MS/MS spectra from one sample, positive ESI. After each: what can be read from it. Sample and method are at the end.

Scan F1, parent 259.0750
strong (>30%): 142.0325 [C6H8NOS+ (C4H7NO3 lost)]
medium (5-30%): 241.0642 [C10H13N2O3S+ (H2O lost)] 86.0966 [C5H12N+ (C5H3NO4S lost)] 170.0273 [C7H8NO2S+ (C3H7NO2 lost)] 188.0709 197.1290 84.0809 [C5H10N+ (C5H5NO4S lost)] 259.0749 [C10H15N2O4S+ precursor] 143.0359 243.1340 84.0447 [C4H6NO+ (C6H9NO3S lost)] 242.1502 129.1025 [C6H13N2O+ (C4H2O3S lost)] 114.0375 [C5H8NS+ (C5H7NO4 lost)] 132.1024
weak (<5%): 146.0605 [C9H8NO+ (CH7NO3S lost)] 72.0811 [C4H10N+ (C6H5NO4S lost)] 55.0184 [C3H3O+] 80.0497 [C5H6N+ (C5H9NO4S lost)] 199.0542 [C8H11N2O2S+ (C2H4O2 lost)] 242.0668 144.0283 143.1183
Assignment: Ion C10H15N2O4S+, likely [M+H]+ of C10H14N2O4S; structure open. (p = 0.89). Observed at 1.4 min.

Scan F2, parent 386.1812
strong (>30%): 292.1184 [C15H18NO5+ (C3H10O3 lost)] 70.0655 [C4H8N+] 267.1318 86.0966 [C5H12N+] 368.1697 113.0599 [C6H9O2+] 97.0286 [C5H5O2+]
medium (5-30%): 72.0812 [C4H10N+] 116.0709 [C5H10NO2+] 132.0812 [C9H10N+] 173.0923 120.0811 [C8H10N+] 293.1217 84.0809 [C5H10N+] 129.1026 197.1294 243.1348 166.0864 [C9H12NO2+] 130.0868 [C6H12NO2+] 110.0715 244.0969 81.0336 [C5H5O+] 246.1127 154.0478 132.1025 [C6H14NO2+] 143.0580 162.0551 [C9H8NO2+] 74.0603 [C3H8NO+]
Assignment: Ion C18H28NO8+, likely [M+H]+ of C18H27NO8; structure open. Class: Carboxylic acids and derivatives. (p = 0.95). Observed at 1.2 min.

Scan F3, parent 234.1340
strong (>30%): 90.0551 [C3H8NO2+ (C7H12O3 lost)] 74.0604 [C3H8NO+ (C7H12O4 lost)] 234.1340 [C10H20NO5+ precursor] 216.1233 [C10H18NO4+ (H2O lost)] 198.1131 [C10H16NO3+ (2 H2O lost)] 86.0966 [C5H12N+ (C5H8O5 lost)]
medium (5-30%): 104.0708 [C4H10NO2+ (C6H10O3 lost)] 138.0918 [C8H12NO+ (C2H8O4 lost)] 109.0651 [C7H9O+ (C3H11NO4 lost)] 86.0602 [C4H8NO+ (C6H12O4 lost)] 113.9640 132.1024 [C6H14NO2+ (C4H6O3 lost)] 81.0702 [C6H9+ (C4H11NO5 lost)] 116.0344 [C4H6NO3+ (C6H14O2 lost)] 229.9748 193.9305 72.0811 [C4H10N+ (C6H10O5 lost)] 188.1287 [C9H18NO3+ (CH2O2 lost)] 211.9647 99.0806 [C6H11O+ (C4H9NO4 lost)] 70.0655 [C4H8N+ (C6H12O5 lost)] 187.1449 72.0447 [C3H6NO+ (C7H14O4 lost)] 130.0503 [C5H8NO3+ (C5H12O2 lost)] 56.0500 [C3H6N+ (C7H14O5 lost)] 131.9746
weak (<5%): 162.1030 84.0810 [C5H10N+ (C5H10O5 lost)]
Assignment: Ion C10H20NO5+, likely [M+H]+ of C10H19NO5; structure open. (p = 0.90). Observed at 1.3 min.
Structure candidates for C10H19NO5 [M+H]+, most likely first: CC(O)C(C)(C)C(O)C(=O)NCCC(=O)O 0.20 | CCC(C)(CO)C(O)C(=O)NCCC(=O)O (in silico) 0.10 | CC(C)(CCO)C(O)C(=O)NCCC(=O)O 0.03 | other 0.67

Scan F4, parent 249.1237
strong (>30%): 232.0970 [C13H14NO3+ (NH3 lost)] 158.0966 [C11H12N+ (C2H5NO3 lost)] 214.0866 [C13H12NO2+ (H2O + NH3 lost)] 172.0759 [C11H10NO+ (C2H7NO2 lost)] 144.0811 [C10H10N+ (C3H7NO3 lost)] 231.1130 [C13H15N2O2+ (H2O lost)]
medium (5-30%): 233.1006 168.0810 [C12H10N+ (CH7NO3 lost)] 188.0710 [C11H10NO2+ (C2H7NO lost)] 232.1160 249.1237 [C13H17N2O3+ precursor] 86.0965 [C5H12N+ (C8H5NO3 lost)] 138.0528 196.0763 [C13H10NO+ (2 H2O + NH3 lost)] 159.1001 130.0655 [C9H8N+ (C4H9NO3 lost)] 154.0840 215.0900 154.0653 [C11H8N+ (C2H9NO3 lost)] 173.0796 72.0812 [C4H10N+ (C9H7NO3 lost)]
weak (<5%): 186.1130 70.0655 [C4H8N+ (C9H9NO3 lost)] 186.0919 [C12H12NO+ (CH5NO2 lost)] 202.0869 [C12H12NO2+ (CH5NO lost)] 137.0600 [C8H9O2+ (C5H8N2O lost)] 146.0602 174.0918
Assignment: Ion C13H17N2O3+, likely [M+H]+ of C13H16N2O3; structure open. (p = 0.79). Observed at 1.2 min.
Structure candidates for C13H16N2O3 [M+H]+, most likely first: 2-amino-3-[2-(2-hydroxyethyl)-1H-indol-3-yl]propanoic acid, NC(Cc1c(CCO)[nH]c2ccccc12)C(=O)O 0.19 | NC(CC12OCCC1Nc1ccccc12)C(=O)O 0.03 | NC(CC12CCOC1Nc1ccccc12)C(=O)O 0.03 | other 0.75

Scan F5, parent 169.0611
strong (>30%): 152.0345 [C7H6NO3+ (NH3 lost)]
medium (5-30%): 124.0761 152.0710 100.1122 128.0709 109.0650 153.0379 126.0552 [C6H8NO2+ (HNCO lost)] 123.0807 125.0602
weak (<5%): 81.0701 [C6H9+ (CN2O3 lost)] 151.0868 128.0195 150.0553 111.0442 [C6H7O2+ (CH2N2O lost)] 110.0602 70.0655 147.0506 86.0966
Assignment: The ion is C7H9N2O3+. (p = 0.97). Observed at 1.3 min.

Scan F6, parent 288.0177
strong (>30%): 242.0119 [C9H8NO5S+ (CH2O2 lost)] 162.0551 [C9H8NO2+ (CH2O5S lost)]
medium (5-30%): 72.0811 243.0155 86.0966 270.0068 [C10H8NO6S+ (H2O lost)] 70.0654 143.1183 130.0866 163.0585
weak (<5%): 84.0809 288.0178 [C10H10NO7S+ precursor] 171.1495 244.0081
Assignment: Ion C10H10NO7S+, likely [M+H]+ of C10H9NO7S; structure open. (p = 0.93). Observed at 1.2 min.
Structure candidates for C10H9NO7S [M+H]+, most likely first: O=C(O)CC1C(=O)Nc2ccc(OS(=O)(=O)O)cc21 (in silico) 0.11 | other 0.89

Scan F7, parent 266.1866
strong (>30%): 231.1494 [C14H19N2O+ (H2O + NH3 lost)] 230.1654 [C14H20N3+ (2 H2O lost)] 248.1760 [C14H22N3O+ (H2O lost)] 266.1864 [C14H24N3O2+ precursor] 113.9640 120.0810 [C8H10N+ (C6H14N2O2 lost)] 74.0604 [C3H8NO+ (C11H16N2O lost)]
medium (5-30%): 218.1654 [C13H20N3+ (CH4O2 lost)] 203.1547 [C13H19N2+ (CH5NO2 lost)] 70.0655 [C4H8N+ (C10H16N2O2 lost)] 166.0866 [C9H12NO2+ (C5H12N2 lost)] 84.0809 [C5H10N+ (C9H14N2O2 lost)] 213.1389 [C14H17N2+ (2 H2O + NH3 lost)] 86.0966 [C5H12N+ (C9H12N2O2 lost)] 249.1797 196.0974 232.1529 249.1236 136.0760 [C8H10NO+ (C6H14N2O lost)] 163.1229 [C10H15N2+ (C4H9NO2 lost)] 249.1599 [C14H21N2O2+ (NH3 lost)] 72.0811 [C4H10N+ (C10H14N2O2 lost)] 231.1687 96.0445 [C5H6NO+ (C9H18N2O lost)] 187.1234 [C12H15N2+ (C2H9NO2 lost)] 179.0705 250.1440 137.0602 [C8H9O2+ (C6H15N3 lost)]
Assignment: Tentative composition C14H24N3O2+. (p = 0.56). Observed at 1.4 min.

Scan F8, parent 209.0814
strong (>30%): 149.0600 [C9H9O2+ (C2H4O2 lost)]
medium (5-30%): 163.0755 [C10H11O2+ (CH2O2 lost)] 123.0443 [C7H7O2+ (C4H6O2 lost)] 96.0445 191.0707 [C11H11O3+ (H2O lost)] 162.0551 150.0633 121.0652 [C8H9O+ (C3H4O3 lost)] 147.0444 [C9H7O2+ (C2H6O2 lost)]
weak (<5%): 135.0810 [C9H11O+ (C2H2O3 lost)] 209.0814 [C11H13O4+ precursor] 99.0442
Assignment: The ion is C11H13O4+. (p = 1.00). Observed at 1.3 min.

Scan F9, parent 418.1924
strong (>30%): 143.0707 [C7H11O3+] 97.0286 [C5H5O2+] 85.0286 [C4H5O2+] 86.0966
medium (5-30%): 72.0811 203.0917 [C9H15O5+] 70.0655 158.0273 127.0395 [C6H7O3+] 132.1023 74.0603 201.1238 145.0500 [C6H9O4+] 201.1128 [C10H17O4+] 84.0810 144.0739 116.0710 217.0826 185.0813 [C9H13O4+] 103.0391 [C4H7O3+] 59.0496 [C3H7O+] 215.1390 127.0755 [C7H11O2+] 141.0663 98.0319 71.0495 [C4H7O+] 129.1026 189.0870
Assignment: The ion is C15H32NO12+. (p = 0.98). Observed at 1.2 min.

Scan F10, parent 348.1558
strong (>30%): 84.0810 [C5H10N+]
medium (5-30%): 348.1560 [C17H22N3O5+ precursor] 302.1498 [C16H20N3O3+ (CH2O2 lost)] 86.0966 [C5H12N+] 70.0655 [C4H8N+] 114.0666 [C4H8N3O+] 96.0809 [C6H10N+] 72.0811 [C4H10N+] 173.1290 [C8H17N2O2+ (C9H5NO3 lost)] 189.0873 [C7H13N2O4+ (C10H9NO lost)] 217.0824 [C8H13N2O5+ (C9H9N lost)] 74.0604 [C3H8NO+] 201.1242 [C9H17N2O3+ (C8H5NO2 lost)] 85.0843 86.0602 [C4H8NO+] 136.0762 [C8H10NO+] 120.0810 [C8H10N+] 116.0707 [C5H10NO2+] 132.1024 [C6H14NO2+]
weak (<5%): 110.0716 [C5H8N3+] 284.1393 [C16H18N3O2+ (CH2O2 + H2O lost)] 303.1533 289.1544 [C16H21N2O3+ (CHNO2 lost)] 194.1551 127.0392 190.0896 129.0662 130.0867
Assignment: Tentative composition C17H22N3O5+. This ion alone may not settle the call. (p = 0.56). Observed at 1.4 min.

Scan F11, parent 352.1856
strong (>30%): 143.1183 [C7H15N2O+] 72.0811 [C4H10N+] 120.0811 [C8H10N+] 171.1131 [C8H15N2O2+ (C9H11NO3 lost)] 182.0819 [C9H12NO3+ (C8H14N2O2 lost)]
medium (5-30%): 235.1078 [C12H15N2O3+ (C5H11NO2 lost)] 136.0762 [C8H10NO+] 162.0552 [C9H8NO2+ (C8H18N2O3 lost)] 86.0967 [C5H12N+] 84.0811 [C5H10N+] 165.0546 [C9H9O3+ (C8H17N3O2 lost)] 70.0654 [C4H8N+] 116.0708 [C5H10NO2+] 144.1217 217.0974 [C12H13N2O2+ (C5H13NO3 lost)] 316.1761 352.1859 [C17H26N3O5+ precursor] 175.0870 [C10H11N2O+ (C7H15NO4 lost)] 236.1112 161.0922 [C6H13N2O3+ (C11H13NO2 lost)] 166.0864 [C9H12NO2+ (C8H14N2O3 lost)] 110.0716 [C5H8N3+] 253.1180 [C12H17N2O4+ (C5H9NO lost)]
weak (<5%): 130.0658 [C9H8N+] 129.1024 [C6H13N2O+] 263.1027 [C13H15N2O4+ (C4H11NO lost)] 334.1870 201.1241
Assignment: Ion C17H26N3O5+, likely [M+H]+ of C17H25N3O5; structure open. (p = 0.95). Observed at 1.3 min.
Structure candidates for C17H25N3O5 [M+H]+, most likely first: Ala-Val-Tyr, CC(N)C(=O)NC(C(=O)NC(Cc1ccc(O)cc1)C(=O)O)C(C)C 0.51 | Val-Ala-Tyr, CC(NC(=O)C(N)C(C)C)C(=O)NC(Cc1ccc(O)cc1)C(=O)O 0.10 | Gly-Leu-Tyr, CC(C)CC(NC(=O)CN)C(=O)NC(Cc1ccc(O)cc1)C(=O)O 0.08 | other 0.31

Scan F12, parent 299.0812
strong (>30%): 163.0425 [C6H11O3S+ (*C1OC(CSC)C(O)C1O)] 61.0111 [C2H5S+] 145.0322 [C6H9O2S+ (C5H6N4O2 lost)] 97.0286 [C5H5O2+] 75.0266 [C3H7S+]
medium (5-30%): 137.0463 [C5H5N4O+ (*n1cnc2c(=O)nc[nH]c21)] 70.0655 103.0215 [C4H7OS+ (C7H8N4O3 lost)] 86.0966 116.0709 141.1027 164.0459 69.0339 [C4H5O+] 229.1552 84.0810
weak (<5%): 146.0356 169.0971 115.0392 [C5H7O3+ (C6H8N4OS lost)] 98.0319 156.1386 87.0443 [C4H7O2+]
Assignment: [M+H]+, C11H14N4O4S, CSCC1OC(n2cnc3c(=O)nc[nH]c32)C(O)C1O, 5'-Methylthioinosine [level 2]. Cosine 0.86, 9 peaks. Observed at 1.4 min.

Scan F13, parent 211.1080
strong (>30%): 96.0445 [C5H6NO+ (C5H9NO2 lost)] 141.1027 [C7H13N2O+ (C3H2O2 lost)] 211.1080 [C10H15N2O3+ precursor] 72.0811 [C4H10N+ (C6H5NO3 lost)] 86.0966 [C5H12N+ (C5H3NO3 lost)] 150.0631 70.0654 [C4H8N+ (C6H7NO3 lost)]
medium (5-30%): 122.0967 [C8H12N+ (C2H3NO3 lost)] 149.0602 [C9H9O2+ (CH6N2O lost)] 166.0613 169.0974 [C8H13N2O2+ (C2H2O lost)] 69.0703 [C5H9+ (C5H6N2O3 lost)] 113.1076 [C6H13N2+ (C4H2O3 lost)] 166.0864 [C9H12NO2+ (CH3NO lost)] 194.0816 [C10H12NO3+ (NH3 lost)] 113.0348 [C4H5N2O2+ (C6H10O lost)] 85.0398 [C3H5N2O+ (C7H10O2 lost)] 85.0286 [C4H5O2+ (C6H10N2O lost)] 195.1140 120.0811 [C8H10N+ (C2H5NO3 lost)] 84.0809 [C5H10N+ (C5H5NO3 lost)] 193.9309 98.0602 [C5H8NO+ (C5H7NO2 lost)] 97.0480 88.0757 [C4H10NO+ (C6H5NO2 lost)] 167.1181 [C9H15N2O+ (CO2 lost)] 107.0493 [C7H7O+ (C3H8N2O2 lost)] 99.0443 [C5H7O2+ (C5H8N2O lost)]
Assignment: The ion is C10H15N2O3+. (p = 0.95). Observed at 1.3 min.

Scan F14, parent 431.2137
strong (>30%): 203.1033 [C8H15N2O4+] 70.0655 [C4H8N+] 86.0966 [C5H12N+] 72.0811 [C4H10N+]
medium (5-30%): 201.1240 [C9H17N2O3+] 129.1026 [C6H13N2O+] 116.0709 [C5H10NO2+] 173.0812 [C8H13O4+] 204.1067 143.1183 [C7H15N2O+] 97.0286 [C5H5O2+] 159.0766 [C6H11N2O3+] 132.1024 [C6H14NO2+] 84.0810 [C5H10N+] 229.1552 [C11H21N2O3+] 110.0714 [C5H8N3+] 70.0291 [C3H4NO+] 84.0446 [C4H6NO+] 155.0706 [C8H11O3+] 91.8886 147.1130 [C6H15N2O2+] 141.0663 [C6H9N2O2+] 71.0689 185.0927 [C8H13N2O3+] 88.0394 [C3H6NO2+] 81.0337 [C5H5O+]
weak (<5%): 187.0718 [C7H11N2O4+] 129.0663 [C5H9N2O2+]
Assignment: Ion C18H31N4O8+, likely [M+H]+ of C18H30N4O8; structure open. (p = 0.91). Observed at 1.1 min.
Structure candidates for C18H30N4O8 [M+H]+, most likely first: CCC(C)C(NC(=O)C(N)CC(=O)O)C(=O)N1CCCC1C(=O)NC(CO)C(=O)O (in silico) 0.11 | CC(C)CC(NC(=O)C(N)CC(=O)O)C(=O)N1CCCC1C(=O)NC(CO)C(=O)O (in silico) 0.06 | other 0.83

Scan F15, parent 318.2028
strong (>30%): 72.0811 [C4H10N+] 173.1288 [C8H17N2O2+ (C6H11NO3 lost)] 201.1240 [C9H17N2O3+ (C5H11NO2 lost)] 219.1343 [C9H19N2O4+ (C5H9NO lost)] 128.1073 [C7H14NO+ (C7H14N2O4 lost)] 86.0966 [C5H12N+]
medium (5-30%): 74.0604 [C3H8NO+] 84.0810 [C5H10N+] 127.0870 [C6H11N2O+ (C8H17NO4 lost)] 175.0901 118.0863 [C5H12NO2+] 143.1186 [C7H15N2O+ (C7H13NO4 lost)] 70.0655 [C4H8N+] 301.1184 159.0766 [C6H11N2O3+ (C8H17NO2 lost)] 202.1277 132.1024 [C6H14NO2+ (C8H14N2O3 lost)] 183.1132 [C9H15N2O2+ (C5H13NO3 lost)] 187.0716 [C7H11N2O4+ (C7H17NO lost)] 229.1182 [C10H17N2O4+ (C4H11NO lost)] 116.0708 [C5H10NO2+] 102.0552 [C4H8NO2+] 300.1929 [C14H26N3O4+ (H2O lost)] 144.0811 [C10H10N+ (C4H18N2O5 lost)] 104.0530 155.1181 [C8H15N2O+ (C6H13NO4 lost)] 203.0849 138.0917 [C8H12NO+ (C6H16N2O4 lost)]
Assignment: Ion C14H28N3O5+, likely [M+H]+ of C14H27N3O5; structure open. (p = 0.98). Observed at 1.3 min.
Structure candidates for C14H27N3O5 [M+H]+, most likely first: Val-Thr-Val, CC(C)C(N)C(=O)NC(C(=O)NC(C(=O)O)C(C)C)C(C)O 0.49 | other 0.51

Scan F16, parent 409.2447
strong (>30%): 70.0655 [C4H8N+] 215.1391 [C10H19N2O3+ (C10H14N2O2 lost)] 120.0811 [C8H10N+] 126.0554 [C6H8NO2+] 312.1921 [C15H26N3O4+ (C5H7NO lost)] 409.2452 [C20H33N4O5+ precursor]
medium (5-30%): 98.0603 [C5H8NO+] 86.0965 [C5H12N+] 84.0445 [C4H6NO+] 213.1239 [C10H17N2O3+ (C10H16N2O2 lost)] 84.0810 [C5H10N+] 136.0761 [C8H10NO+] 72.0812 [C4H10N+] 166.0866 [C9H12NO2+] 129.1025 [C6H13N2O+] 116.0707 [C5H10NO2+] 195.1139 [C10H15N2O2+] 247.1291 [C10H19N2O5+ (C10H14N2 lost)] 229.1184 [C10H17N2O4+ (C10H16N2O lost)] 183.1134 [C9H15N2O2+] 102.0550 [C4H8NO2+] 104.0529 313.1953 226.0822 [C9H12N3O4+ (C11H21NO lost)] 130.0504 [C5H8NO3+] 167.1180 [C9H15N2O+] 289.1401 325.1394
Assignment: Ion C20H33N4O5+, likely [M+H]+ of C20H32N4O5; structure open. (p = 0.92). Observed at 1.4 min.
Structure candidates for C20H32N4O5 [M+H]+, most likely first: CC(C)C(NC(=O)C1CCCN1C(=O)C1CCCN1C(=O)C1CCCN1)C(=O)O (in silico) 0.22 | other 0.78

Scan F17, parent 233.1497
strong (>30%): 74.0604 [C3H8NO+ (C7H13NO3 lost)] 86.0966 [C5H12N+ (C5H9NO4 lost)] 90.0551 [C3H8NO2+ (C7H13NO2 lost)]
medium (5-30%): 198.1130 [C10H16NO3+ (H2O + NH3 lost)] 216.1233 187.1445 [C9H19N2O2+ (CH2O2 lost)] 132.1023 [C6H14NO2+ (C4H7NO2 lost)] 72.0811 [C4H10N+ (C6H11NO4 lost)] 233.1494 [C10H21N2O4+ precursor] 56.0501 [C3H6N+ (C7H15NO4 lost)] 113.9640 138.0919 109.0650 120.0812 [C8H10N+ (C2H11NO4 lost)] 215.1396 [C10H19N2O3+ (H2O lost)] 193.9307 131.9746 99.0807 216.0658 70.0656 [C4H8N+ (C6H13NO4 lost)] 87.0998 211.9411 116.0345 58.0657 [C3H8N+ (C7H13NO4 lost)] 83.0858 84.0809 [C5H10N+ (C5H11NO4 lost)] 101.0712 [C4H9N2O+ (C6H12O3 lost)] 69.0703 [C5H9+ (C5H12N2O4 lost)]
Assignment: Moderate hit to Thr-Ile, CCC(C)C(NC(=O)C(N)C(C)O)C(=O)O; C10H20N2O4 as [M+H]+. The formula is firmer than the structure. Ambiguous: Threonylleucine (CC(C)CC(NC(=O)C(N)C(C)O)C(=O)O) fits too. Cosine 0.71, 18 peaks. Observed at 1.4 min.

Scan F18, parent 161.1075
strong (>30%): 144.0812 [C10H10N+ (NH3 lost)]
medium (5-30%): 145.0844
weak (<5%): 72.0811
Assignment: The ion is C10H13N2+. (p = 0.91). Observed at 1.3 min.

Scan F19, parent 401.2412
strong (>30%): 187.1082 [C8H15N2O3+] 70.0655 [C4H8N+] 173.0924 [C7H13N2O3+] 86.0966 [C5H12N+]
medium (5-30%): 187.1445 [C9H19N2O2+] 72.0811 [C4H10N+] 129.1027 [C6H13N2O+] 110.0714 [C5H8N3+] 201.1238 [C9H17N2O3+] 188.1116 173.1289 [C8H17N2O2+] 97.0285 [C5H5O2+] 85.0285 [C4H5O2+] 84.0809 [C5H10N+] 215.1393 [C10H19N2O3+ (C8H14N2O3 lost)] 111.0443 [C6H7O2+] 101.0711 [C4H9N2O+] 237.1350 [C11H17N4O2+ (C7H16O4 lost)]
weak (<5%): 116.0708 [C5H10NO2+] 143.0707 [C7H11O3+] 174.0961 155.0705 [C8H11O3+] 228.1350 74.0603 183.1136 71.0688 209.1404 143.1183
Assignment: Ion C18H33N4O6+, likely [M+H]+ of C18H32N4O6; structure open. (p = 0.94). Observed at 1.3 min.
Structure candidates for C18H32N4O6 [M+H]+, most likely first: CCC(C)C(NC(=O)C(N)C(C)O)C(=O)N1CCCC1C(=O)NC(C)C(=O)O (in silico) 0.08 | CC(C)CC(NC(=O)C(N)C(C)O)C(=O)N1CCCC1C(=O)NC(C)C(=O)O (in silico) 0.06 | other 0.86

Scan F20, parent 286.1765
strong (>30%): 70.0655 [C4H8N+] 242.0119 162.0551
medium (5-30%): 86.0965 [C5H12N+] 127.0868 [C6H11N2O+ (C7H13NO3 lost)] 155.0817 [C7H11N2O2+ (C6H13NO2 lost)] 286.1761 [C13H24N3O4+ precursor] 72.0811 [C4H10N+] 140.0348 [C6H6NO3+ (C7H18N2O lost)] 143.1185 [C7H15N2O+ (C6H9NO3 lost)] 142.1229 [C8H16NO+ (C5H8N2O3 lost)] 116.0709 [C5H10NO2+ (C8H14N2O2 lost)] 270.0069 84.0809 [C5H10N+]
weak (<5%): 132.1025 [C6H14NO2+ (C7H10N2O2 lost)] 171.1492 [C9H19N2O+ (C4H5NO3 lost)] 155.0455 103.0543 100.0758 71.0688 91.8904 128.1072
Assignment: Ion C13H24N3O4+, likely [M+H]+ of C13H23N3O4; structure open. (p = 0.96). Observed at 1.4 min.

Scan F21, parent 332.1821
strong (>30%): 86.0966 [C5H12N+] 72.0811 [C4H10N+] 187.1082 [C8H15N2O3+ (C6H11NO3 lost)] 132.1023 [C6H14NO2+] 173.0923 [C7H13N2O3+ (C7H13NO3 lost)] 155.0818 [C7H11N2O2+ (C7H15NO4 lost)] 221.0923 [C11H13N2O3+ (C3H13NO3 lost)] 201.0877 [C8H13N2O4+ (C6H13NO2 lost)] 215.1030 [C9H15N2O4+ (C5H11NO2 lost)] 102.0551 [C4H8NO2+]
medium (5-30%): 84.0810 [C5H10N+] 203.1033 [C8H15N2O4+ (C6H11NO2 lost)] 130.0865 [C6H12NO2+] 70.0655 [C4H8N+] 175.0871 [C10H11N2O+ (C4H15NO5 lost)] 129.1025 [C6H13N2O+] 84.0446 [C4H6NO+] 171.1496 [C9H19N2O+ (C5H7NO5 lost)] 169.0974 [C8H13N2O2+ (C6H13NO4 lost)] 175.1082 [C7H15N2O3+ (C7H11NO3 lost)] 143.1183 [C7H15N2O+ (C7H11NO5 lost)] 197.1293 [C10H17N2O2+ (C4H9NO4 lost)] 233.1135 [C9H17N2O5+ (C5H9NO lost)] 243.1342 [C11H19N2O4+ (C3H7NO2 lost)] 157.1337 [C8H17N2O+ (C6H9NO5 lost)] 118.0865 [C5H12NO2+] 189.1240 [C8H17N2O3+ (C6H9NO3 lost)] 187.1446 [C9H19N2O2+ (C5H7NO4 lost)]
Assignment: Ion C14H26N3O6+, likely [M+H]+ of C14H25N3O6; structure open. (p = 0.94). Observed at 1.1 min.

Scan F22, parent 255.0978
strong (>30%): 191.0819 [C10H11N2O2+ (CH2O2 + H2O lost)] 164.0707 [C9H10NO2+ (C2H5NO3 lost)] 120.0811 [C8H10N+ (C3H5NO5 lost)] 147.0920 [C9H11N2+ (C2H4O5 lost)] 116.0709 [C5H10NO2+ (C6H5NO3 lost)] 70.0655 [C4H8N+ (C7H7NO5 lost)] 255.0976 [C11H15N2O5+ precursor] 148.0760 [C9H10NO+ (C2H5NO4 lost)]
medium (5-30%): 209.0926 [C10H13N2O3+ (CH2O2 lost)] 183.1131 [C9H15N2O2+ (C2O3 lost)] 192.0853 95.0604 [C5H7N2+ (C6H8O5 lost)] 211.1080 [C10H15N2O3+ (CO2 lost)] 165.1024 [C9H13N2O+ (C2H2O4 lost)] 165.0741 85.0286 [C4H5O2+ (C7H10N2O3 lost)] 68.0498 [C4H6N+ (C7H9NO5 lost)] 237.0862 192.0660 [C10H10NO3+ (CH5NO2 lost)] 110.0718 84.0811 [C5H10N+ (C6H5NO5 lost)] 112.0872 121.0845
weak (<5%): 175.1233 148.0954 111.0442 87.0442 101.0600
Assignment: The ion is C11H15N2O5+. Class: Carboxylic acids and derivatives. (p = 0.99). Observed at 1.2 min.

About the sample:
Organism or sample type: Homo sapiens
Acquired on: Q Exactive
Preparation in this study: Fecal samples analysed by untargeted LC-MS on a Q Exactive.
Material: feces
Clinical group: inflammatory bowel disease
Data set: IBD Stool Samples Metabolomics
Accession: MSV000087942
